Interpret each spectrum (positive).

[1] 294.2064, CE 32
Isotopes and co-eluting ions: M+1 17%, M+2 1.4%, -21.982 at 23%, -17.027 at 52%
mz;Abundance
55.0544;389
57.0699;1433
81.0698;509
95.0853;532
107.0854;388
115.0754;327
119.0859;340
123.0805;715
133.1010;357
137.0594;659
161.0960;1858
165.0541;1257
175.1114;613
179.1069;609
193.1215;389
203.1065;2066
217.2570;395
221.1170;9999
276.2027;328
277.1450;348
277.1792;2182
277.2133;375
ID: Composition C17H28NO3+; not identified further. Elutes at 878 s.
Peaks:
277.1792 C17H25O3+ loss of NH3
221.1170 C13H17O3+ loss of C4H11N
179.1069 C11H15O2+
175.1114 C12H15O+
165.0541 C9H9O3+
161.0960 C11H13O+
137.0594 C8H9O2+
95.0853 C7H11+
81.0698 C6H9+
57.0699 C4H9+

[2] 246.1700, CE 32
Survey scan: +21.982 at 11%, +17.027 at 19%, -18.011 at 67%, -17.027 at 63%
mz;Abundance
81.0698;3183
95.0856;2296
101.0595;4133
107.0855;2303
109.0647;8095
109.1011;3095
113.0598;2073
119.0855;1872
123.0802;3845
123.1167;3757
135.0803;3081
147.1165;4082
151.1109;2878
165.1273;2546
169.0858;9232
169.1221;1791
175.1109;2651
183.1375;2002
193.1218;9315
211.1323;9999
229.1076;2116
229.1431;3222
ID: Composition C12H24NO4+; not identified further. Elutes at 878 s.
Peaks:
229.1431 C12H21O4+ loss of NH3
211.1323 C12H19O3+ loss of H2O + NH3
193.1218 C12H17O2+ loss of 2 H2O + NH3
183.1375 C11H19O2+ loss of CH5NO2
175.1109 C12H15O+ loss of H9NO3
169.1221 C10H17O2+ loss of C2H7NO2
169.0858 C9H13O3+ loss of C3H11NO
165.1273 C11H17O+ loss of CH7NO3
151.1109 C10H15O+ loss of C2H9NO3
147.1165 C11H15+ loss of CH9NO4
135.0803 C9H11O+
119.0855 C9H11+
113.0598 C6H9O2+
109.1011 C8H13+
109.0647 C7H9O+
107.0855 C8H11+
101.0595 C5H9O2+
95.0856 C7H11+
81.0698 C6H9+

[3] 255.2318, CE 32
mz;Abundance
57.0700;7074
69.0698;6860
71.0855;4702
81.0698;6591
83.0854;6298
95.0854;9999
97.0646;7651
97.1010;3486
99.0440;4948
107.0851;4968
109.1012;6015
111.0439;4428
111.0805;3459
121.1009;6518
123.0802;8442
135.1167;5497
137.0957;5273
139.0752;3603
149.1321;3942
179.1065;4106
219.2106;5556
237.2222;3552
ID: Composition C16H31O2+; not identified further. Elutes at 878 s.
Peaks:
237.2222 C16H29O+ loss of H2O
219.2106 C16H27+ loss of 2 H2O
137.0957 C9H13O+
135.1167 C10H15+
111.0805 C7H11O+
109.1012 C8H13+
107.0851 C8H11+
99.0440 C5H7O2+
97.1010 C7H13+
97.0646 C6H9O+
95.0854 C7H11+
83.0854 C6H11+
81.0698 C6H9+
71.0855 C5H11+
69.0698 C5H9+
57.0700 C4H9+

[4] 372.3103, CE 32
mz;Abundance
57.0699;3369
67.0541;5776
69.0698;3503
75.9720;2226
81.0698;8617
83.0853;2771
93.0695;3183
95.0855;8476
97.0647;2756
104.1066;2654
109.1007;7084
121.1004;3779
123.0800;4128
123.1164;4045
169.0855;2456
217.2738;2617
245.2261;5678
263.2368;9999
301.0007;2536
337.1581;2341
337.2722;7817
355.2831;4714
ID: Composition C21H42NO4+; not identified further. Elutes at 877 s.
Peaks:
355.2831 C21H39O4+ loss of NH3
337.2722 C21H37O3+ loss of H2O + NH3
263.2368 C18H31O+
245.2261 C18H29+
169.0855 C9H13O3+
109.1007 C8H13+
97.0647 C6H9O+
95.0855 C7H11+
93.0695 C7H9+
83.0853 C6H11+
81.0698 C6H9+
69.0698 C5H9+
67.0541 C5H7+
57.0699 C4H9+

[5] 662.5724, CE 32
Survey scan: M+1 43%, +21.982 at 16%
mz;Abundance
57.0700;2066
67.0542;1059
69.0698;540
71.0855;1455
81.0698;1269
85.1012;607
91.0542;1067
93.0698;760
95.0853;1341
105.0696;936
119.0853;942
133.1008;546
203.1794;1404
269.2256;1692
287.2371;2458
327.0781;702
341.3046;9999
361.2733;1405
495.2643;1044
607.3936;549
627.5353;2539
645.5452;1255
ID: Fragments are those of a diacylglycerol. Mass fits DG 18:0_20:4, C41H72O5, as [M+NH4]+. Chain lengths come from the fragments; sn-positions and double-bond positions are open. Elutes at 877 s.
Peaks:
645.5452 C41H73O5+ loss of NH3
627.5353 C41H71O4+ loss of H2O + NH3
361.2733 C23H37O3+
341.3046 C21H41O3+
287.2371 C20H31O+
269.2256 C20H29+
203.1794 C15H23+
133.1008 C10H13+
119.0853 C9H11+
105.0696 C8H9+
95.0853 C7H11+
93.0698 C7H9+
91.0542 C7H7+
85.1012 C6H13+
81.0698 C6H9+
71.0855 C5H11+
69.0698 C5H9+
67.0542 C5H7+
57.0700 C4H9+

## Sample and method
Source: Mus musculus
Acquired on: Thermo Q Exactive HF hybrid Orbitrap
Run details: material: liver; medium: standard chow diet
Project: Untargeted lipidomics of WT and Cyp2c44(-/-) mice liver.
